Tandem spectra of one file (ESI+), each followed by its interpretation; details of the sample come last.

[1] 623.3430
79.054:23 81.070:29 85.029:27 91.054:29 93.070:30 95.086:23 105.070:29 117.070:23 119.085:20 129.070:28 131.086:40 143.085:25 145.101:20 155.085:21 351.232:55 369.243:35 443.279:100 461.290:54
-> The ion is C33H51O11+. RT = 609 s.
Peak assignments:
  79.054 = C6H7+
  81.070 = C6H9+
  85.029 = C4H5O2+
  91.054 = C7H7+
  93.070 = C7H9+
  95.086 = C7H11+
  105.070 = C8H9+
  117.070 = C9H9+
  119.085 = C9H11+
  129.070 = C10H9+
  131.086 = C10H11+
  143.085 = C11H11+
  145.101 = C11H13+
  155.085 = C12H11+
  351.232 = C24H31O2+
  369.243 = C24H33O3+
  443.279 = C27H39O5+
  461.290 = C27H41O6+

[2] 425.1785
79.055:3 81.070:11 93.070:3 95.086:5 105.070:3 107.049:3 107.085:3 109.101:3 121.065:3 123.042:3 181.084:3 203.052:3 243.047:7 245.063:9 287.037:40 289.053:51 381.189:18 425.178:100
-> Ion C19H30NaO9+, likely [M+Na]+ of C19H30O9; structure open. RT = 653 s.
Chance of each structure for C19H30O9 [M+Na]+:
  C=CC(C)(CCC=C(C)C)OC1OC(COC(=O)CC(=O)O)C(O)C(O)C1O, p=0.49
  CC(C)=CCCC(C)=CCOC1OC(COC(=O)CC(=O)O)C(O)C(O)C1O, p=0.18
  not listed, p=0.33
Peak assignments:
  79.055 = C6H7+
  81.070 = C6H9+
  93.070 = C7H9+
  95.086 = C7H11+
  105.070 = C8H9+
  107.049 = C7H7O+
  107.085 = C8H11+
  109.101 = C8H13+
  121.065 = C8H9O+
  123.042 = C5H8NaO2+
  181.084 = C8H14NaO3+
  203.052 = C6H12NaO6+
  243.047 = C8H12NaO7+
  245.063 = C8H14NaO7+
  287.037 = C9H12NaO9+
  289.053 = C9H14NaO9+
  381.189 = C18H30NaO7+ (loss of CO2)
  425.178 = C19H30NaO9+ precursor

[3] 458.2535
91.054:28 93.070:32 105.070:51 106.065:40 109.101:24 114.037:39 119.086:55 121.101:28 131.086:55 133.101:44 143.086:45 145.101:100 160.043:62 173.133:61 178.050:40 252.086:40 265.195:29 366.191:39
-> The ion is C26H36NO6+. RT = 591 s.
Peak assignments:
  91.054 = C7H7+
  93.070 = C7H9+
  105.070 = C8H9+
  106.065 = C7H8N+
  109.101 = C8H13+
  119.086 = C9H11+
  121.101 = C9H13+
  131.086 = C10H11+
  133.101 = C10H13+
  143.086 = C11H11+
  145.101 = C11H13+
  173.133 = C13H17+
  178.050 = C9H8NO3+
  252.086 = C12H14NO5+
  265.195 = C20H25+
  366.191 = C19H28NO6+ (loss of C7H8)

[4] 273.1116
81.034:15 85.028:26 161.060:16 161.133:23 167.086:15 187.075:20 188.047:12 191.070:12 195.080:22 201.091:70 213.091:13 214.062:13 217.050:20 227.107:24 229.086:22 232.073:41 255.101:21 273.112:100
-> The ion is C16H17O4+. RT = 601 s.
Peak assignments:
  81.034 = C5H5O+
  85.028 = C4H5O2+
  161.060 = C10H9O2+
  167.086 = C13H11+
  187.075 = C12H11O2+ (loss of C4H6O2)
  188.047 = C11H8O3+•
  191.070 = C11H11O3+ (loss of C5H6O)
  195.080 = C14H11O+ (loss of C2H6O3)
  201.091 = C13H13O2+ (loss of C3H4O2)
  213.091 = C14H13O2+ (loss of C2H4O2)
  214.062 = C13H10O3+•
  217.050 = C12H9O4+ (loss of C4H8)
  227.107 = C15H15O2+ (loss of CH2O2)
  229.086 = C14H13O3+ (loss of C2H4O)
  232.073 = C13H12O4+•
  255.101 = C16H15O3+ (loss of H2O)
  273.112 = C16H17O4+ precursor

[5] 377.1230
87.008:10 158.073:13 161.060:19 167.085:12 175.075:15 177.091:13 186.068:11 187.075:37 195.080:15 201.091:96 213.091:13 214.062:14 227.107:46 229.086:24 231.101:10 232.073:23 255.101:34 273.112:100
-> Ion C19H21O8+, likely [M+H]+ of C19H20O8; structure open. RT = 602 s.
Peak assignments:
  87.008 = C3H3O3+
  158.073 = C11H10O+•
  161.060 = C10H9O2+
  167.085 = C13H11+
  175.075 = C11H11O2+
  177.091 = C11H13O2+
  186.068 = C12H10O2+•
  187.075 = C12H11O2+
  195.080 = C14H11O+
  201.091 = C13H13O2+
  213.091 = C14H13O2+
  214.062 = C13H10O3+•
  227.107 = C15H15O2+
  229.086 = C14H13O3+
  231.101 = C14H15O3+
  232.073 = C13H12O4+•
  255.101 = C16H15O3+
  273.112 = C16H17O4+

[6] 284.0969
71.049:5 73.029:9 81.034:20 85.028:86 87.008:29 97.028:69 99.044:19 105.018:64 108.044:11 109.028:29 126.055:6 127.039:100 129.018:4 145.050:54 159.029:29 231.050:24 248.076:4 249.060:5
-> Ion C9H18NO9+, likely [M+NH4]+ of C9H14O9; structure open. RT = 644 s.
Chance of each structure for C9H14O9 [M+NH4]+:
  O=C(O)CC(=O)OCC1OC(O)C(O)C(O)C1O, p=0.38
  not listed, p=0.62
Peak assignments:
  71.049 = C4H7O+
  73.029 = C3H5O2+
  81.034 = C5H5O+
  85.028 = C4H5O2+
  87.008 = C3H3O3+
  97.028 = C5H5O2+
  99.044 = C5H7O2+
  105.018 = C3H5O4+
  109.028 = C6H5O2+
  127.039 = C6H7O3+
  129.018 = C5H5O4+
  145.050 = C6H9O4+
  159.029 = C6H7O5+
  231.050 = C9H11O7+ (loss of 2 H2O + NH3)
  248.076 = C9H14NO7+ (loss of 2 H2O)
  249.060 = C9H13O8+ (loss of H2O + NH3)

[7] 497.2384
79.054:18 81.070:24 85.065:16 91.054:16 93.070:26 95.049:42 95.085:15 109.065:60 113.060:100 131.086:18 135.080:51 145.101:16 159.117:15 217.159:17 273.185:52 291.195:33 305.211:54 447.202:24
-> The ion is C25H37O10+. RT = 681 s.
Peak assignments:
  79.054 = C6H7+
  81.070 = C6H9+
  85.065 = C5H9O+
  91.054 = C7H7+
  93.070 = C7H9+
  95.049 = C6H7O+
  95.085 = C7H11+
  109.065 = C7H9O+
  113.060 = C6H9O2+
  131.086 = C10H11+
  135.080 = C9H11O+
  145.101 = C11H13+
  159.117 = C12H15+
  217.159 = C15H21O+
  273.185 = C18H25O2+
  291.195 = C18H27O3+
  305.211 = C19H29O3+
  447.202 = C24H31O8+ (loss of CH6O2)

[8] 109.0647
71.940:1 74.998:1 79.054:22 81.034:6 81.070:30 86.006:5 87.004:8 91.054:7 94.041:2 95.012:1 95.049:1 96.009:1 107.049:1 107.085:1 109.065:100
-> The ion is C7H9O+. RT = 582 s.
Peak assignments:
  79.054 = C6H7+ (loss of CH2O)
  81.034 = C5H5O+ (loss of C2H4)
  81.070 = C6H9+ (loss of CO)
  91.054 = C7H7+ (loss of H2O)
  109.065 = C7H9O+ precursor

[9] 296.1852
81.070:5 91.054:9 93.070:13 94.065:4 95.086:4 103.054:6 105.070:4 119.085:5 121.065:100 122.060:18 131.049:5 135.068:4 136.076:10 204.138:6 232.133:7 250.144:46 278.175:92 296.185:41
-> Tentative composition C16H26NO4+. Another ion of the same compound would help confirm this. RT = 621 s.
Peak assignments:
  81.070 = C6H9+
  91.054 = C7H7+
  93.070 = C7H9+
  94.065 = C6H8N+
  103.054 = C8H7+
  105.070 = C8H9+
  119.085 = C9H11+
  121.065 = C8H9O+
  122.060 = C7H8NO+
  131.049 = C9H7O+
  136.076 = C8H10NO+
  204.138 = C13H18NO+ (loss of C3H8O3)
  232.133 = C14H18NO2+ (loss of C2H8O2)
  250.144 = C14H20NO3+ (loss of C2H6O)
  278.175 = C16H24NO3+ (loss of H2O)
  296.185 = C16H26NO4+ precursor

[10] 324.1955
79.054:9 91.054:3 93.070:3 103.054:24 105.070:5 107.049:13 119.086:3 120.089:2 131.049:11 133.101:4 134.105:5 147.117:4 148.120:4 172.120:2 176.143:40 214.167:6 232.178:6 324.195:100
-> The ion is C21H26NO2+. RT = 589 s.
Peak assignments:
  79.054 = C6H7+
  91.054 = C7H7+
  93.070 = C7H9+
  103.054 = C8H7+
  105.070 = C8H9+
  107.049 = C7H7O+
  119.086 = C9H11+
  131.049 = C9H7O+
  133.101 = C10H13+
  147.117 = C11H15+
  176.143 = C12H18N+
  324.195 = C21H26NO2+ precursor

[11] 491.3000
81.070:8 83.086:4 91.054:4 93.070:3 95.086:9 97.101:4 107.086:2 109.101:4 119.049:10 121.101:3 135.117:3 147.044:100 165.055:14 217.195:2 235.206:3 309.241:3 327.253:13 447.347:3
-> The ion is C28H43O7+. RT = 650 s.
Peak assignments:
  81.070 = C6H9+
  83.086 = C6H11+
  91.054 = C7H7+
  95.086 = C7H11+
  109.101 = C8H13+
  119.049 = C8H7O+
  147.044 = C9H7O2+
  165.055 = C9H9O3+
  327.253 = C19H35O4+

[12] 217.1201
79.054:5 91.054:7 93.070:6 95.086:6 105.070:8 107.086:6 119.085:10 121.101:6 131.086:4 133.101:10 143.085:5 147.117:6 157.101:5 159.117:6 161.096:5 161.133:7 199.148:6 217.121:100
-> Tentative composition C12H18NaO2+. Another ion of the same compound would help confirm this. RT = 608 s.
Peak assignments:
  79.054 = C6H7+
  91.054 = C7H7+
  93.070 = C7H9+
  95.086 = C7H11+
  105.070 = C8H9+
  107.086 = C8H11+
  119.085 = C9H11+ (loss of C3H7NaO2)
  121.101 = C9H13+ (loss of C3H5NaO2)
  131.086 = C10H11+ (loss of C2H7NaO2)
  133.101 = C10H13+ (loss of C2H5NaO2)
  143.085 = C11H11+ (loss of CH7NaO2)
  147.117 = C11H15+ (loss of CH3NaO2)
  157.101 = C12H13+ (loss of H5NaO2)
  159.117 = C12H15+ (loss of H3NaO2)
  161.096 = C11H13O+ (loss of CH5NaO)
  217.121 = C12H18NaO2+ precursor

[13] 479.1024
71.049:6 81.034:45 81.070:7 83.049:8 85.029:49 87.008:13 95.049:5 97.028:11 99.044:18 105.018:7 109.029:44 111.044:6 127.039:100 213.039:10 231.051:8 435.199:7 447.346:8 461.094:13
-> Tentative composition C18H23O15+. RT = 646 s.
Peak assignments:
  71.049 = C4H7O+
  81.034 = C5H5O+
  81.070 = C6H9+
  83.049 = C5H7O+
  85.029 = C4H5O2+
  87.008 = C3H3O3+
  95.049 = C6H7O+
  97.028 = C5H5O2+
  99.044 = C5H7O2+
  105.018 = C3H5O4+
  109.029 = C6H5O2+
  111.044 = C6H7O2+
  127.039 = C6H7O3+
  213.039 = C9H9O6+
  231.051 = C9H11O7+
  461.094 = C18H21O14+ (loss of H2O)

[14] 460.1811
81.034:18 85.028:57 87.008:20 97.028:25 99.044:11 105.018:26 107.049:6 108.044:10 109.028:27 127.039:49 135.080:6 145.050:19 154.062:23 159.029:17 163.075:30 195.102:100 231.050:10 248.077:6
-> Ion C20H30NO11+, likely [M+NH4]+ of C20H26O11; structure open. RT = 600 s.
Chance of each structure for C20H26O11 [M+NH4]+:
  C=CCc1cc(OC)c(OC2OC(COC(=O)CC(=O)O)C(O)C(O)C2O)c(OC)c1 (in silico), p=0.11
  not listed, p=0.89
Peak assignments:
  81.034 = C5H5O+
  85.028 = C4H5O2+
  87.008 = C3H3O3+
  97.028 = C5H5O2+
  99.044 = C5H7O2+
  105.018 = C3H5O4+
  107.049 = C7H7O+
  109.028 = C6H5O2+
  127.039 = C6H7O3+
  135.080 = C9H11O+
  145.050 = C6H9O4+
  154.062 = C8H10O3+•
  159.029 = C6H7O5+
  163.075 = C10H11O2+
  195.102 = C11H15O3+
  231.050 = C9H11O7+
  248.077 = C9H14NO7+

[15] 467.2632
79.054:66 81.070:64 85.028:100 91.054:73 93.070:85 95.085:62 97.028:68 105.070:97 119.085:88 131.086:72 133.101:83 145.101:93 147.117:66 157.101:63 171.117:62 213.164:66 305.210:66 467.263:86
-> The ion is C25H39O8+. RT = 586 s.
Peak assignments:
  79.054 = C6H7+
  81.070 = C6H9+
  85.028 = C4H5O2+
  91.054 = C7H7+
  93.070 = C7H9+
  95.085 = C7H11+
  97.028 = C5H5O2+
  105.070 = C8H9+
  119.085 = C9H11+
  131.086 = C10H11+
  133.101 = C10H13+
  145.101 = C11H13+
  147.117 = C11H15+
  157.101 = C12H13+
  171.117 = C13H15+
  213.164 = C16H21+
  305.210 = C19H29O3+
  467.263 = C25H39O8+ precursor

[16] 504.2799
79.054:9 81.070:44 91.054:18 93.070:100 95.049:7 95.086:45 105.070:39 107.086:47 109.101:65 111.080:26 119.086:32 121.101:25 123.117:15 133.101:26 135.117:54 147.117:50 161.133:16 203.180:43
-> Ion C24H42NO10+, likely [M+NH4]+ of C24H38O10; structure open. Likely class: Prenol lipids. RT = 628 s.
Peak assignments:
  79.054 = C6H7+
  81.070 = C6H9+
  91.054 = C7H7+
  93.070 = C7H9+
  95.049 = C6H7O+
  95.086 = C7H11+
  105.070 = C8H9+
  107.086 = C8H11+
  109.101 = C8H13+
  111.080 = C7H11O+
  119.086 = C9H11+
  121.101 = C9H13+
  123.117 = C9H15+
  133.101 = C10H13+
  135.117 = C10H15+
  147.117 = C11H15+
  161.133 = C12H17+
  203.180 = C15H23+

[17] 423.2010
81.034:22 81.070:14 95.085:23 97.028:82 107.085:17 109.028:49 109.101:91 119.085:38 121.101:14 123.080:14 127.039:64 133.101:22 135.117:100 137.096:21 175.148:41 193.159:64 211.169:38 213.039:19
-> The ion is C22H31O8+. RT = 586 s.
Peak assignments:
  81.034 = C5H5O+
  81.070 = C6H9+
  95.085 = C7H11+
  97.028 = C5H5O2+
  107.085 = C8H11+
  109.028 = C6H5O2+
  109.101 = C8H13+
  119.085 = C9H11+
  121.101 = C9H13+
  123.080 = C8H11O+
  127.039 = C6H7O3+
  133.101 = C10H13+
  135.117 = C10H15+
  137.096 = C9H13O+
  175.148 = C13H19+
  193.159 = C13H21O+
  211.169 = C13H23O2+
  213.039 = C9H9O6+

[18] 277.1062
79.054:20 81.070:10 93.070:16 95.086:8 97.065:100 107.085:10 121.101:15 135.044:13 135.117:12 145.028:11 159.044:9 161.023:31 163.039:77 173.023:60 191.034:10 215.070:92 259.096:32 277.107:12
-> The ion is C15H17O5+. RT = 622 s.
Peak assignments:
  79.054 = C6H7+
  81.070 = C6H9+
  93.070 = C7H9+
  95.086 = C7H11+
  97.065 = C6H9O+
  107.085 = C8H11+
  121.101 = C9H13+
  135.044 = C8H7O2+
  145.028 = C9H5O2+
  159.044 = C10H7O2+
  161.023 = C9H5O3+
  163.039 = C9H7O3+
  191.034 = C10H7O4+ (loss of C5H10O)
  215.070 = C13H11O3+ (loss of C2H6O2)
  259.096 = C15H15O4+ (loss of H2O)
  277.107 = C15H17O5+ precursor

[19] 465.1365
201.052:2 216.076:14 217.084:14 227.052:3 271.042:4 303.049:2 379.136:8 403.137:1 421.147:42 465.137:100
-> Ion C20H26NaO11+, likely [M+Na]+ of C20H26O11; structure open. RT = 599 s.
Chance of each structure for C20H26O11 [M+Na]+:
  CC=Cc1cc(OC)c(OC2OC(COC(=O)CC(=O)O)C(O)C(O)C2O)c(OC)c1 (in silico), p=0.18
  not listed, p=0.82
Peak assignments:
  201.052 = C10H10NaO3+
  216.076 = C11H13NaO3+•
  217.084 = C11H14NaO3+
  227.052 = C8H12NaO6+
  271.042 = C9H12NaO8+
  379.136 = C17H24NaO8+ (loss of C3H2O3)
  421.147 = C19H26NaO9+ (loss of CO2)
  465.137 = C20H26NaO11+ precursor

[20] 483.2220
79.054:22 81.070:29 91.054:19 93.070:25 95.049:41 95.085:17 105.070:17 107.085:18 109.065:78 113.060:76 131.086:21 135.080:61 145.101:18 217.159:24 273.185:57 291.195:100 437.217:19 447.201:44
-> The ion is C24H35O10+. RT = 628 s.
Peak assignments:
  79.054 = C6H7+
  81.070 = C6H9+
  91.054 = C7H7+
  93.070 = C7H9+
  95.049 = C6H7O+
  95.085 = C7H11+
  105.070 = C8H9+
  107.085 = C8H11+
  109.065 = C7H9O+
  113.060 = C6H9O2+
  131.086 = C10H11+
  135.080 = C9H11O+
  145.101 = C11H13+
  217.159 = C15H21O+
  273.185 = C18H25O2+
  291.195 = C18H27O3+
  437.217 = C23H33O8+ (loss of CH2O2)
  447.201 = C24H31O8+ (loss of 2 H2O)

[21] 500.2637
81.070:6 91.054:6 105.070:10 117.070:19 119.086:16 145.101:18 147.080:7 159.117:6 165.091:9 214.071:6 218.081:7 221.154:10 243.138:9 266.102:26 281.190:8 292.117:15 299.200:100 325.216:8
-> The ion is C28H38NO7+. RT = 600 s.
Peak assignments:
  81.070 = C6H9+
  91.054 = C7H7+
  105.070 = C8H9+
  117.070 = C9H9+
  119.086 = C9H11+
  145.101 = C11H13+
  147.080 = C10H11O+
  159.117 = C12H15+
  165.091 = C10H13O2+
  214.071 = C9H12NO5+
  218.081 = C12H12NO3+
  221.154 = C14H21O2+
  243.138 = C16H19O2+
  266.102 = C13H16NO5+
  281.190 = C20H25O+
  292.117 = C15H18NO5+
  299.200 = C20H27O2+
  325.216 = C22H29O2+

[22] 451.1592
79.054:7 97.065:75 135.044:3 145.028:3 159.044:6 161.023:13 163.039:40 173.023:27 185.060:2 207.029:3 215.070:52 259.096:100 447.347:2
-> Tentative composition C22H27O10+. RT = 620 s.
Peak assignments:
  79.054 = C6H7+
  97.065 = C6H9O+
  159.044 = C10H7O2+
  161.023 = C9H5O3+
  163.039 = C9H7O3+
  215.070 = C13H11O3+
  259.096 = C15H15O4+

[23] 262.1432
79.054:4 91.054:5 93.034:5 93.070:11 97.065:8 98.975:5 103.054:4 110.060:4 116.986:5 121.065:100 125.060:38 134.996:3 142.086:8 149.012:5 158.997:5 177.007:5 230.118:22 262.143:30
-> Ion C15H20NO3+, likely [M+H]+ of C15H19NO3; structure open. RT = 585 s.
Peak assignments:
  91.054 = C7H7+
  93.034 = C6H5O+
  93.070 = C7H9+
  97.065 = C6H9O+
  103.054 = C8H7+
  121.065 = C8H9O+
  125.060 = C7H9O2+
  142.086 = C7H12NO2+
  230.118 = C14H16NO2+ (loss of CH4O)
  262.143 = C15H20NO3+ precursor

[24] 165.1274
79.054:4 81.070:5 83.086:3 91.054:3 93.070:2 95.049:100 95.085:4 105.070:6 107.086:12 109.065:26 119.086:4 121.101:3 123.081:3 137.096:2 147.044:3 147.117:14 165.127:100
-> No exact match. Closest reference: Cashmeran, CC1C(C)(C)C2=C(C(=O)CCC2)C1(C)C ([M+H]+ 207.1743), shifted by -42.0470 (-C3H6). Formula C11H16O, [M+H]+. The scaffold is a hypothesis. RT = 606 s.
Peak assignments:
  79.054 = C6H7+ (loss of C5H10O)
  81.070 = C6H9+ (loss of C5H8O)
  91.054 = C7H7+ (loss of C4H10O)
  93.070 = C7H9+ (loss of C4H8O)
  95.049 = C6H7O+ (loss of C5H10)
  95.085 = C7H11+ (loss of C4H6O)
  105.070 = C8H9+ (loss of C3H8O)
  107.086 = C8H11+ (loss of C3H6O)
  109.065 = C7H9O+ (loss of C4H8)
  119.086 = C9H11+ (loss of C2H6O)
  121.101 = C9H13+ (loss of C2H4O)
  123.081 = C8H11O+ (loss of C3H6)
  137.096 = C9H13O+ (loss of C2H4)
  147.117 = C11H15+ (loss of H2O)
  165.127 = C11H17O+ precursor

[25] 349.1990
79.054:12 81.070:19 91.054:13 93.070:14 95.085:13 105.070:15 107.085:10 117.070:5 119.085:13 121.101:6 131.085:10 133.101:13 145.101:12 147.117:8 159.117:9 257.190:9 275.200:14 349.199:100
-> Ion C20H29O5+, likely [M+H]+ of C20H28O5; structure open. RT = 633 s.
Peak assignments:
  79.054 = C6H7+
  81.070 = C6H9+
  91.054 = C7H7+
  93.070 = C7H9+
  95.085 = C7H11+
  105.070 = C8H9+
  107.085 = C8H11+
  117.070 = C9H9+
  119.085 = C9H11+
  121.101 = C9H13+
  131.085 = C10H11+
  133.101 = C10H13+
  145.101 = C11H13+
  147.117 = C11H15+
  159.117 = C12H15+
  257.190 = C18H25O+ (loss of C2H4O4)
  275.200 = C18H27O2+ (loss of C2H2O3)
  349.199 = C20H29O5+ precursor

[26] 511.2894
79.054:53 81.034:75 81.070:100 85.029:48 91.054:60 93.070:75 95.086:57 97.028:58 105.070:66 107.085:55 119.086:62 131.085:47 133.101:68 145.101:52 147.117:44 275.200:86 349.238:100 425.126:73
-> The ion is C27H43O9+. RT = 585 s.
Peak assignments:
  79.054 = C6H7+
  81.034 = C5H5O+
  81.070 = C6H9+
  85.029 = C4H5O2+
  91.054 = C7H7+
  93.070 = C7H9+
  95.086 = C7H11+
  97.028 = C5H5O2+
  105.070 = C8H9+
  107.085 = C8H11+
  119.086 = C9H11+
  131.085 = C10H11+
  133.101 = C10H13+
  145.101 = C11H13+
  147.117 = C11H15+
  275.200 = C18H27O2+
  349.238 = C21H33O4+

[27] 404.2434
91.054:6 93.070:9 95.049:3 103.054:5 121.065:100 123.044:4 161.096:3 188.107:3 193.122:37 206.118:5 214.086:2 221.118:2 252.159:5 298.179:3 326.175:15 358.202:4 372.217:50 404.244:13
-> Ion C23H34NO5+, likely [M+H]+ of C23H33NO5; structure open. RT = 680 s.
Peak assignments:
  91.054 = C7H7+
  93.070 = C7H9+
  103.054 = C8H7+
  121.065 = C8H9O+
  123.044 = C7H7O2+
  193.122 = C12H17O2+
  206.118 = C12H16NO2+
  252.159 = C14H22NO3+
  326.175 = C20H24NO3+ (loss of C3H10O2)
  358.202 = C21H28NO4+ (loss of C2H6O)
  372.217 = C22H30NO4+ (loss of CH4O)
  404.244 = C23H34NO5+ precursor

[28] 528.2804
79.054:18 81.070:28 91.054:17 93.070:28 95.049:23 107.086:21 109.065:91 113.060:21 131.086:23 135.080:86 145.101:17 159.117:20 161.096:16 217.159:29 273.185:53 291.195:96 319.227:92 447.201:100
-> Ion C26H42NO10+, likely [M+NH4]+ of C26H38O10; structure open. RT = 697 s.
Peak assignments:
  79.054 = C6H7+
  81.070 = C6H9+
  91.054 = C7H7+
  93.070 = C7H9+
  95.049 = C6H7O+
  107.086 = C8H11+
  109.065 = C7H9O+
  113.060 = C6H9O2+
  131.086 = C10H11+
  135.080 = C9H11O+
  145.101 = C11H13+
  159.117 = C12H15+
  161.096 = C11H13O+
  217.159 = C15H21O+
  273.185 = C18H25O2+
  291.195 = C18H27O3+
  319.227 = C20H31O3+
  447.201 = C24H31O8+ (loss of C2H11NO2)

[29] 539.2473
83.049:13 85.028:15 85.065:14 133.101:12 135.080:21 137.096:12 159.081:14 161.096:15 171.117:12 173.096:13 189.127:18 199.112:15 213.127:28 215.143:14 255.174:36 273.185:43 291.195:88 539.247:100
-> The ion is C27H39O11+. RT = 583 s.
Peak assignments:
  83.049 = C5H7O+
  85.028 = C4H5O2+
  85.065 = C5H9O+
  133.101 = C10H13+
  135.080 = C9H11O+
  137.096 = C9H13O+
  159.081 = C11H11O+
  161.096 = C11H13O+
  171.117 = C13H15+
  173.096 = C12H13O+
  189.127 = C13H17O+
  199.112 = C14H15O+
  213.127 = C15H17O+
  215.143 = C15H19O+
  255.174 = C18H23O+
  273.185 = C18H25O2+
  291.195 = C18H27O3+
  539.247 = C27H39O11+ precursor

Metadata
Organism: Solanum lycopersicum
MS platform: Q Exactive
Extract: methanol-water (1:1)
Method: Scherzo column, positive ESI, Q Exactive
Material: Leaves
Project: Tomato Endophyte Positive Mode
